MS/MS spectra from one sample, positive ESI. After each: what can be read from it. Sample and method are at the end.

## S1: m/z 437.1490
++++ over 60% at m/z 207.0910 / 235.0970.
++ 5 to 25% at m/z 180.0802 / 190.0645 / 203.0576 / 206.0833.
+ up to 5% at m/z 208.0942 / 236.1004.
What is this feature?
C22H21ClN6O2, seen as [M+H]+. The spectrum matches Losartan carboxylic acid, CCCCc1nc(Cl)c(C(=O)O)n1Cc1ccc(-c2ccccc2-c2nn[nH]n2)cc1 (MSI level 2). (Benzenoids / Benzene and substituted derivatives). tR 7.5 min.
Peak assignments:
- 180.0802 C13H10N+
- 190.0645 C14H8N+
- 203.0576 C8H12ClN2O2+
- 207.0910 C14H11N2+
- 235.0970 C14H11N4+

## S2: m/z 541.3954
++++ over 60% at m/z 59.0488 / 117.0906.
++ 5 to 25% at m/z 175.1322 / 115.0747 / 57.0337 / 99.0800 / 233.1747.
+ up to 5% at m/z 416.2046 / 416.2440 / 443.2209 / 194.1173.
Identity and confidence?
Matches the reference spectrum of PPG (9). Formula C27H56O10, ion [M+H]+, structure CC(O)COC(C)COC(C)COC(C)COC(C)COC(C)COC(C)COC(C)COC(C)CO. A positional isomer or stereoisomer could give the same spectrum. (Organic oxygen compounds / Organooxygen compounds). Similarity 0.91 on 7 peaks. tR 7.8 min.
Peak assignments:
- 57.0337 C3H5O+
- 59.0488 C3H7O+
- 99.0800 C6H11O+
- 115.0747 C6H11O2+
- 117.0906 C6H13O2+
- 175.1322 C9H19O3+
- 233.1747 C12H25O4+

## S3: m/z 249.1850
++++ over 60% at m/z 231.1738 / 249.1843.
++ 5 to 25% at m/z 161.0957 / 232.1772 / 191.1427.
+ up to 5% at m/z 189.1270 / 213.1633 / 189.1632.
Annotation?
C16H25O2+; most likely C16H24O2 as [M+H]+. No structure assigned. Confidence 0.98. tR 7.9 min.
Ranked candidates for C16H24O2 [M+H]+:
- CC1=C2CC3CC(CO)C(C)C2(CC1=O)C3(C)C: 0.13
- CCCC1CCC2=C(CCC3(C)C2=CCC3O)O1: 0.08
- CC1(C)CCCC2(C)C1=CC(=O)C1(C)OCCC21: 0.04
- other: 0.75
Peak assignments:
- 161.0957 C11H13O+ (C5H12O lost)
- 191.1427 C13H19O+ (C3H6O lost)
- 231.1738 C16H23O+ (H2O lost)
- 249.1843 C16H25O2+ (precursor)

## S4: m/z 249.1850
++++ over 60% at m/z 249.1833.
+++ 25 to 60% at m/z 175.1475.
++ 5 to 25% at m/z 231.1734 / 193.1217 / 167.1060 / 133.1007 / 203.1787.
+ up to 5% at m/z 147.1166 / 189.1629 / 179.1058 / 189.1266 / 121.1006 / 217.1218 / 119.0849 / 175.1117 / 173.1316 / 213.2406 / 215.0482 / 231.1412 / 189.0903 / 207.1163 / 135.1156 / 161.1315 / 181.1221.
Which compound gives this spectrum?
The ion is C16H25O2+. Confidence 1.00. tR 8.5 min.
Peak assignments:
- 119.0849 C9H11+
- 121.1006 C9H13+
- 133.1007 C10H13+
- 147.1166 C11H15+
- 167.1060 C10H15O2+ (C6H10 lost)
- 173.1316 C13H17+ (C3H8O2 lost)
- 175.1117 C12H15O+ (C4H10O lost)
- 175.1475 C13H19+ (C3H6O2 lost)
- 179.1058 C11H15O2+ (C5H10 lost)
- 189.1266 C13H17O+ (C3H8O lost)
- 189.1629 C14H21+ (C2H4O2 lost)
- 193.1217 C12H17O2+ (C4H8 lost)
- 203.1787 C15H23+ (CH2O2 lost)
- 231.1734 C16H23O+ (H2O lost)
- 249.1833 C16H25O2+ (precursor)

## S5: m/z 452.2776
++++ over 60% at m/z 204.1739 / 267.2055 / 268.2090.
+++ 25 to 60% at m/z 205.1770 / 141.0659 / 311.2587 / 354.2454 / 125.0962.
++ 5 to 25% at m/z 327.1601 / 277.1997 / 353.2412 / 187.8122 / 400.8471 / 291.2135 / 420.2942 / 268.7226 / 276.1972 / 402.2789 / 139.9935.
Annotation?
[M+H]+ of LPE 16:1, C21H42NO7P (rule-based lipid annotation). Double-bond position and branching are not determined. tR 8.7 min.
Peak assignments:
- 125.0962 C8H13O+
- 204.1739 C14H22N+

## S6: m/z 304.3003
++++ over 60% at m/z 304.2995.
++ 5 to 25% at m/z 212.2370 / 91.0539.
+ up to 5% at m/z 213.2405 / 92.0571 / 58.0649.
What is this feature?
Benzododecinium, CCCCCCCCCCCC[N+](C)(C)Cc1ccccc1 or a close isomer (C21H38N, [M]+). Class: Benzene and substituted derivatives. Confidence 0.93. tR 9.0 min.
Ranked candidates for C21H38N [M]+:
- Benzododecinium, CCCCCCCCCCCC[N+](C)(C)Cc1ccccc1: 0.93
- other: 0.07
Peak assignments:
- 58.0649 C3H8N+
- 91.0539 C7H7+
- 212.2370 C14H30N+ (C7H8 lost)
- 304.2995 C21H38N+ (precursor)

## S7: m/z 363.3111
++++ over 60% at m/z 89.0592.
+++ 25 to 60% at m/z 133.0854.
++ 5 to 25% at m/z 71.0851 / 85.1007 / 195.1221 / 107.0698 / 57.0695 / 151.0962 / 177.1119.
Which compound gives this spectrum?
C20H42O5, seen as [M+H]+. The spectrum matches 3,6,9,12-Tetraoxatetracosan-1-ol, CCCCCCCCCCCCOCCOCCOCCOCCO (MSI level 2). Chain, branch and double-bond positions are not determined. tR 9.1 min.
Peak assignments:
- 57.0695 C4H9+
- 71.0851 C5H11+
- 85.1007 C6H13+
- 107.0698 C4H11O3+
- 151.0962 C6H15O4+
- 195.1221 C8H19O5+

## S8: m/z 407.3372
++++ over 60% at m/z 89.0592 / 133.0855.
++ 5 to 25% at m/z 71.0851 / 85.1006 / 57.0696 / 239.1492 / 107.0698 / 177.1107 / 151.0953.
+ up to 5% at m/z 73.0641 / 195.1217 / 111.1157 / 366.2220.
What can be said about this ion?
Formula C22H46O6, ion [M+H]+. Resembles Laureth-5 (CCCCCCCCCCCCOCCOCCOCCOCCOCCO) but not peak for peak; possibly an isomer. The spectrum does not place double bonds or branches. (Organooxygen compounds). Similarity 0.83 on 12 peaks. tR 9.3 min.
Peak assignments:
- 57.0696 C4H9+
- 71.0851 C5H11+
- 73.0641 C4H9O+
- 85.1006 C6H13+
- 111.1157 C8H15+
- 151.0953 C6H15O4+
- 195.1217 C8H19O5+

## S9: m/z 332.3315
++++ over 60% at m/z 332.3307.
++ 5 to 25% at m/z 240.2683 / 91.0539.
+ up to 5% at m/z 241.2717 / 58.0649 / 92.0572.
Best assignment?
Benzyl-dimethyl-tetradecylammonium, CCCCCCCCCCCCCC[N+](C)(C)Cc1ccccc1 or a close isomer (C23H42N, [M]+). Class: Benzene and substituted derivatives. Confidence 0.96. tR 9.4 min.
Ranked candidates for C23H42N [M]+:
- Benzyl-dimethyl-tetradecylammonium, CCCCCCCCCCCCCC[N+](C)(C)Cc1ccccc1: 0.96
- other: 0.04
Peak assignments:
- 58.0649 C3H8N+
- 91.0539 C7H7+
- 240.2683 C16H34N+ (C7H8 lost)
- 332.3307 C23H42N+ (precursor)

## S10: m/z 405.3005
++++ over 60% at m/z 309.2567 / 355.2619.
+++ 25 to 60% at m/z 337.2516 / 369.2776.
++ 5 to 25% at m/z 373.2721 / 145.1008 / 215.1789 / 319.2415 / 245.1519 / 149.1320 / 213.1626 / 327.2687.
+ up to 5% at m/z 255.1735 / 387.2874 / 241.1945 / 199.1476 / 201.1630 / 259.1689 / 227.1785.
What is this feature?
Level 3: C25H40O4 | [M+H]+ | methyl (3alpha)-3-hydroxy-12-oxocholan-24-oate or isomer | COC(=O)CCC(C)C1CCC2C3CCC4CC(O)CCC4(C)C3CC(=O)C12C. Belongs to Lipids and lipid-like molecules / Steroids and steroid derivatives. tR 9.5 min.
Peak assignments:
- 145.1008 C11H13+
- 149.1320 C11H17+
- 199.1476 C15H19+
- 201.1630 C15H21+
- 213.1626 C16H21+
- 215.1789 C16H23+
- 227.1785 C17H23+
- 241.1945 C18H25+
- 245.1519 C16H21O2+
- 259.1689 C17H23O2+
- 309.2567 C23H33+ (C2H8O4 lost)
- 319.2415 C24H31+ (CH10O4 lost)
- 337.2516 C24H33O+ (CH8O3 lost)
- 355.2619 C24H35O2+ (CH6O2 lost)
- 369.2776 C25H37O2+ (2 H2O lost)
- 373.2721 C24H37O3+ (CH4O lost)
- 387.2874 C25H39O3+ (H2O lost)

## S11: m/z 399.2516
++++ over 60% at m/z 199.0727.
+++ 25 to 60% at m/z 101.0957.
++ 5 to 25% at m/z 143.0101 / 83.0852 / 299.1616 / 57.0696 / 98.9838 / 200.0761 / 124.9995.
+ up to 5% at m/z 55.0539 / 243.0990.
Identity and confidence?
Level 2: Tri(butoxyethyl)phosphate | C18H39O7P | [M+H]+ | CCCCOCCOP(=O)(OCCOCCCC)OCCOCCCC Regioisomers cannot be ruled out by MS2. Belongs to Organic phosphoric acids and derivatives. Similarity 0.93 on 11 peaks. tR 9.6 min.
Peak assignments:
- 57.0696 C4H9+
- 83.0852 C6H11+
- 98.9838 H4O4P+
- 101.0957 C6H13O+
- 124.9995 C2H6O4P+
- 143.0101 C2H8O5P+
- 199.0727 C6H16O5P+
- 243.0990 C8H20O6P+
- 299.1616 C12H28O6P+

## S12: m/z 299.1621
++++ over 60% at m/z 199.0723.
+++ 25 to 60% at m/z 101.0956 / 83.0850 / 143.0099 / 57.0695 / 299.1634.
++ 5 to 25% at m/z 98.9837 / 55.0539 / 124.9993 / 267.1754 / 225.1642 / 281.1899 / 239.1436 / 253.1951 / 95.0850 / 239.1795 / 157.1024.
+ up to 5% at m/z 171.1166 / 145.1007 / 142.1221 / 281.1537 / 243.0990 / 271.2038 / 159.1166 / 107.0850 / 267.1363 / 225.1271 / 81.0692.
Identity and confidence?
C12H27O6P, [M+H]+: Bis(2-butoxyethyl) hydrogen phosphate or an isomer (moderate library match). CCCCOCCOP(=O)(O)OCCOCCCC. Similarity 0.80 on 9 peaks. Co-elutes with S11, which gives this ion as a fragment: possibly formed in the source. tR 9.6 min.
Peak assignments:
- 55.0539 C4H7+
- 57.0695 C4H9+
- 83.0850 C6H11+
- 98.9837 H4O4P+
- 101.0956 C6H13O+
- 143.0099 C2H8O5P+
- 199.0723 C6H16O5P+
- 243.0990 C8H20O6P+ (C4H8 lost)
- 299.1634 C12H28O6P+ (precursor)

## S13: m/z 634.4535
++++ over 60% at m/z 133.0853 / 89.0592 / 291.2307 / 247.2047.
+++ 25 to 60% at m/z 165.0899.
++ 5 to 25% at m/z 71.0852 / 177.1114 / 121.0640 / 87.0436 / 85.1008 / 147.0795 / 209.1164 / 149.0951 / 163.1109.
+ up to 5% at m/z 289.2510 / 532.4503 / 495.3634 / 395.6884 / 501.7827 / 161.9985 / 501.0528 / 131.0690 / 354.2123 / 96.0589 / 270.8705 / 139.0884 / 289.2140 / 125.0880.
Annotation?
C33H60O10, [M+NH4]+: Nonoxynol-9 or an isomer (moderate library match). C(COCCO)OCCOCCOCCOCCOCCOCCOCCOc1ccc(CCCCCCCCC)cc1. Belongs to Benzenoids > Phenol ethers. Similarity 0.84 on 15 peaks. tR 9.9 min.
Peak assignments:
- 71.0852 C5H11+
- 85.1008 C6H13+
- 87.0436 C4H7O2+
- 89.0592 C4H9O2+
- 121.0640 C8H9O+
- 131.0690 C6H11O3+
- 133.0853 C6H13O3+
- 147.0795 C10H11O+
- 149.0951 C10H13O+
- 163.1109 C11H15O+
- 165.0899 C10H13O2+
- 177.1114 C8H17O4+
- 209.1164 C12H17O3+
- 247.2047 C17H27O+
- 291.2307 C19H31O2+

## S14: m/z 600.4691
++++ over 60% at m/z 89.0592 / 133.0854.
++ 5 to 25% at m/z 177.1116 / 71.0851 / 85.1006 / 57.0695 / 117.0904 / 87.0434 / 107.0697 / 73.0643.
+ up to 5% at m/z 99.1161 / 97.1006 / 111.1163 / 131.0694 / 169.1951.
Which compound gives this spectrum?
Neutral formula C30H62O10 ([M+NH4]+); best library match Polidocanol, SMILES CCCCCCCCCCCCOCCOCCOCCOCCOCCOCCOCCOCCOCCO. Chain isomers are possible. (Organic oxygen compounds > Organooxygen compounds). tR 10.1 min.
Peak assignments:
- 57.0695 C4H9+
- 71.0851 C5H11+
- 73.0643 C4H9O+
- 85.1006 C6H13+
- 87.0434 C4H7O2+
- 89.0592 C4H9O2+
- 97.1006 C7H13+
- 99.1161 C7H15+
- 107.0697 C4H11O3+
- 111.1163 C8H15+
- 117.0904 C6H13O2+
- 131.0694 C6H11O3+
- 133.0854 C6H13O3+
- 169.1951 C12H25+
- 177.1116 C8H17O4+

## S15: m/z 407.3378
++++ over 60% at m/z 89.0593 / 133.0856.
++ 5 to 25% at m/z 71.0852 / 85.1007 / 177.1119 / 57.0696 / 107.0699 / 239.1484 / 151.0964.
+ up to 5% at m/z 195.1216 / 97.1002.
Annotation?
Level 2: Laureth-5 | C22H46O6 | [M+H]+ | CCCCCCCCCCCCOCCOCCOCCOCCOCCO Chain isomers are possible. Compound class: Organooxygen compounds. tR 10.1 min.
Peak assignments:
- 57.0696 C4H9+
- 71.0852 C5H11+
- 85.1007 C6H13+
- 97.1002 C7H13+
- 151.0964 C6H15O4+
- 195.1216 C8H19O5+
- 239.1484 C10H23O6+

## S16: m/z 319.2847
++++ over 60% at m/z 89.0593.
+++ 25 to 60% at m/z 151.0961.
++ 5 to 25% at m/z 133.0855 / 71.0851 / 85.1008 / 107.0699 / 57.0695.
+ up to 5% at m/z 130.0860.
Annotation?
C18H38O4, seen as [M+H]+. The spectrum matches Triethylene Glycol Monododecyl Ether, CCCCCCCCCCCCOCCOCCOCCO (MSI level 2). Chain, branch and double-bond positions are not determined. tR 10.2 min.
Peak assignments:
- 57.0695 C4H9+
- 71.0851 C5H11+
- 85.1008 C6H13+
- 107.0699 C4H11O3+
- 151.0961 C6H15O4+

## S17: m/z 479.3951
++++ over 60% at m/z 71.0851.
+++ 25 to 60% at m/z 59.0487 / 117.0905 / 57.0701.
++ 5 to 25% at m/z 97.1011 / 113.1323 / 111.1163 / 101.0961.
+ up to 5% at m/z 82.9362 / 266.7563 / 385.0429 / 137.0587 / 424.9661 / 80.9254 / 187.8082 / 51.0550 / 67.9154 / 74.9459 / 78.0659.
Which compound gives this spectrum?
C26H55O7+; most likely C26H54O7 as [M+H]+. No structure assigned. Class: Organooxygen compounds. Confidence 0.94. tR 10.6 min.
Ranked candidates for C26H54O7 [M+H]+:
- CCCCCCCCOCC(C)OCC(C)OCC(C)OCC(C)OCC(C)OCC(C)O (in silico): 0.10
- CCCCC(CC)COCC(C)OCC(C)OCC(C)OCC(C)OCC(C)OCC(C)O (in silico): 0.07
- CCCCCCCCOC(C)COC(C)COC(C)COC(C)COC(C)COC(C)CO: 0.05
- other: 0.78
Peak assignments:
- 57.0701 C4H9+
- 59.0487 C3H7O+
- 71.0851 C5H11+
- 97.1011 C7H13+
- 101.0961 C6H13O+
- 111.1163 C8H15+
- 113.1323 C8H17+
- 117.0905 C6H13O2+
- 137.0587 C8H9O2+

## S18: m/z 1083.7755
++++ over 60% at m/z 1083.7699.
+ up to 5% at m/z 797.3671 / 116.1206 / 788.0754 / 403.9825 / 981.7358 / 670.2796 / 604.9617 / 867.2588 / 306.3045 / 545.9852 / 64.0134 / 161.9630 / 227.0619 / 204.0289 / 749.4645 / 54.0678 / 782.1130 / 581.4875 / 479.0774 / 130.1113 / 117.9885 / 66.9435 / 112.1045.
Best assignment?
No annotation. tR 11.5 min.

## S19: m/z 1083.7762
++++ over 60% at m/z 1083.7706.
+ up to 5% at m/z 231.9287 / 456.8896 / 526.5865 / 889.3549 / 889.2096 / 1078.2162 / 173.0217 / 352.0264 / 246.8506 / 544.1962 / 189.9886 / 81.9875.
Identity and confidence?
Unassigned. tR 11.5 min.

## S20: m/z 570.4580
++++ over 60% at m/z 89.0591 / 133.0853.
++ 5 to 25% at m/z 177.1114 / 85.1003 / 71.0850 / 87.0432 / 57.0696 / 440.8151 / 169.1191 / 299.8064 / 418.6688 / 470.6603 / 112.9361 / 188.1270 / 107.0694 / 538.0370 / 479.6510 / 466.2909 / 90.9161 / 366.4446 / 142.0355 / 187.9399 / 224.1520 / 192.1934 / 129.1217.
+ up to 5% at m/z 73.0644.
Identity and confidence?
C29H64NO9+; most likely C29H60O9 as [M+NH4]+. No structure assigned. Class: Organooxygen compounds. Confidence 0.95. tR 11.5 min.
Ranked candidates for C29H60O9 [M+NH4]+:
- CCCCCCCCCCCCCOCCOCCOCCOCCOCCOCCOCCOCCO: 0.54
- CC(C)CCCCCCCCCCOCCOCCOCCOCCOCCOCCOCCOCCO: 0.05
- CCCCCCCCCCCC(C)OCCOCCOCCOCCOCCOCCOCCOCCO: 0.04
- other: 0.37
Peak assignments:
- 57.0696 C4H9+
- 71.0850 C5H11+
- 73.0644 C4H9O+
- 85.1003 C6H13+
- 87.0432 C4H7O2+
- 89.0591 C4H9O2+
- 107.0694 C4H11O3+
- 133.0853 C6H13O3+
- 177.1114 C8H17O4+
- 188.1270 C9H18NO3+

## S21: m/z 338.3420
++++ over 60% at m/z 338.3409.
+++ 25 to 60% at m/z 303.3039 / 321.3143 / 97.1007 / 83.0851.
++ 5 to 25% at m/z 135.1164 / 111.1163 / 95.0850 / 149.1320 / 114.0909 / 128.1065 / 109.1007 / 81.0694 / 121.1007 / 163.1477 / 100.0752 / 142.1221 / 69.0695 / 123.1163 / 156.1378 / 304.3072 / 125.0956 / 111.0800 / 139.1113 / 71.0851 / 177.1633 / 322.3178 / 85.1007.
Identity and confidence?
FA 22:1 amide, C22H43NO, [M+H]+ (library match). (fatty acid amide). tR 11.5 min.
Peak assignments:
- 81.0694 C6H9+
- 83.0851 C6H11+
- 85.1007 C6H13+
- 95.0850 C7H11+
- 97.1007 C7H13+
- 100.0752 C5H10NO+
- 109.1007 C8H13+
- 111.0800 C7H11O+
- 111.1163 C8H15+
- 114.0909 C6H12NO+
- 121.1007 C9H13+
- 123.1163 C9H15+
- 125.0956 C8H13O+
- 128.1065 C7H14NO+
- 135.1164 C10H15+
- 139.1113 C9H15O+
- 142.1221 C8H16NO+
- 149.1320 C11H17+
- 156.1378 C9H18NO+
- 163.1477 C12H19+
- 177.1633 C13H21+
- 303.3039 C22H39+ (H2O + NH3 lost)
- 321.3143 C22H41O+ (NH3 lost)
- 338.3409 C22H44NO+ (precursor)

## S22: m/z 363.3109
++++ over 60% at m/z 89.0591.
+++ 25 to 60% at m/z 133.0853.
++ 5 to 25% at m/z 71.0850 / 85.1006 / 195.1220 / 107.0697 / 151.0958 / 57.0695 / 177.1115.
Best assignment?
3,6,9,12-Tetraoxatetracosan-1-ol, CCCCCCCCCCCCOCCOCCOCCOCCO or a close isomer (C20H42O5, [M+H]+). Class: Organooxygen compounds. Confidence 0.93. tR 11.9 min.
Ranked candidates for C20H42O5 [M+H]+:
- 3,6,9,12-Tetraoxatetracosan-1-ol, CCCCCCCCCCCCOCCOCCOCCOCCO: 0.44
- other: 0.56
Peak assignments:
- 57.0695 C4H9+
- 71.0850 C5H11+
- 85.1006 C6H13+
- 107.0697 C4H11O3+
- 151.0958 C6H15O4+
- 195.1220 C8H19O5+

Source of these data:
Source given for the study: environmental samples
MS platform: LTQ Orbitrap Elite
Material: seawater or river water, PPL solid-phase extract
Dataset: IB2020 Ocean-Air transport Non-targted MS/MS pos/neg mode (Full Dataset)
